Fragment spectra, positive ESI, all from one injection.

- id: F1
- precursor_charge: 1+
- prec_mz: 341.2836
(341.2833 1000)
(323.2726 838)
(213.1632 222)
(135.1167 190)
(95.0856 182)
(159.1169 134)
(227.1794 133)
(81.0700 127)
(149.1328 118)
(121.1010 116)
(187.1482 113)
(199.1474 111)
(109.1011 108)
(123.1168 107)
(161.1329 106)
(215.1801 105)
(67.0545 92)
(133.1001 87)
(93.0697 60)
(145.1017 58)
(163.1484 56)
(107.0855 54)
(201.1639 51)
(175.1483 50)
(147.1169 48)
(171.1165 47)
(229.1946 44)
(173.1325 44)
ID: Composition C24H37O+; not identified further. Likely class: Steroids and steroid derivatives. Confidence 1.00. tR 403 s.
Peaks:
  67.0545 = C5H7+
  81.0700 = C6H9+
  93.0697 = C7H9+
  95.0856 = C7H11+
  107.0855 = C8H11+
  109.1011 = C8H13+
  121.1010 = C9H13+
  123.1168 = C9H15+
  135.1167 = C10H15+
  145.1017 = C11H13+ loss of C13H24O
  147.1169 = C11H15+ loss of C13H22O
  149.1328 = C11H17+ loss of C13H20O
  159.1169 = C12H15+ loss of C12H22O
  161.1329 = C12H17+ loss of C12H20O
  163.1484 = C12H19+ loss of C12H18O
  171.1165 = C13H15+ loss of C11H22O
  173.1325 = C13H17+ loss of C11H20O
  175.1483 = C13H19+ loss of C11H18O
  187.1482 = C14H19+ loss of C10H18O
  199.1474 = C15H19+ loss of C9H18O
  201.1639 = C15H21+ loss of C9H16O
  213.1632 = C16H21+ loss of C8H16O
  215.1801 = C16H23+ loss of C8H14O
  227.1794 = C17H23+ loss of C7H14O
  229.1946 = C17H25+ loss of C7H12O
  323.2726 = C24H35+ loss of H2O
  341.2833 = C24H37O+ (precursor)
Chance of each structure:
  CC(CCC=O)C1CCC2C3CCC4CC(O)CCC4(C)C3=CCC12C as [M+H-H2O]+, p=4%
  CC(=O)CCCC1CCC2C3CC=C4CC(O)CCC4(C)C3CCC12C as [M+H-H2O]+, p=3%
  Lithocholic acid, CC(CCC(=O)O)C1CCC2C3CCC4CC(O)CCC4(C)C3CCC12C as [M+H-2H2O]+, p=3%
  not listed, p=90%

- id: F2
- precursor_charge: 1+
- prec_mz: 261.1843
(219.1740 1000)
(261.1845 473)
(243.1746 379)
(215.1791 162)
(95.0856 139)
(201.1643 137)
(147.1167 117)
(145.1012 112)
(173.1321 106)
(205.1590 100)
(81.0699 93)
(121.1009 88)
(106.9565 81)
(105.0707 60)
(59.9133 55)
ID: Composition C17H25O2+; not identified further. Confidence 1.00. tR 401 s.
Peaks:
  81.0699 = C6H9+ loss of C11H16O2
  95.0856 = C7H11+ loss of C10H14O2
  105.0707 = C8H9+ loss of C9H16O2
  121.1009 = C9H13+ loss of C8H12O2
  145.1012 = C11H13+ loss of C6H12O2
  147.1167 = C11H15+ loss of C6H10O2
  173.1321 = C13H17+ loss of C4H8O2
  201.1643 = C15H21+ loss of C2H4O2
  205.1590 = C14H21O+ loss of C3H4O
  215.1791 = C16H23+ loss of CH2O2
  219.1740 = C15H23O+ loss of C2H2O
  243.1746 = C17H23O+ loss of H2O
  261.1845 = C17H25O2+ (precursor)

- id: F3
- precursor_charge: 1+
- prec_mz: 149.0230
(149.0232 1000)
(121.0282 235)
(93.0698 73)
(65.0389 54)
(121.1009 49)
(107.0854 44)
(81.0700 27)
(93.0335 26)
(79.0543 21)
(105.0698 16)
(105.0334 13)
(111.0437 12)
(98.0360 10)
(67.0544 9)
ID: Composition C8H5O3+; not identified further. Confidence 1.00. tR 404 s.
Peaks:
  65.0389 = C5H5+ loss of C3O3
  93.0335 = C6H5O+ loss of C2O2
  105.0334 = C7H5O+ loss of CO2
  121.0282 = C7H5O2+ loss of CO
  149.0232 = C8H5O3+ (precursor)

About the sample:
Species: Mus musculus
Acquired on: Q Exactive
Setting: normal light:dark cycle
Method: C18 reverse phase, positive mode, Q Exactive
Treatment: vehicle (borate-buffered saline)
Time: day 48
Strain: C57BL/6N
Social defeat: SD
Latitude and longitude as deposited: 40.10 N, 107.25 W
Material: feces
Study: ONR Primary - Stool
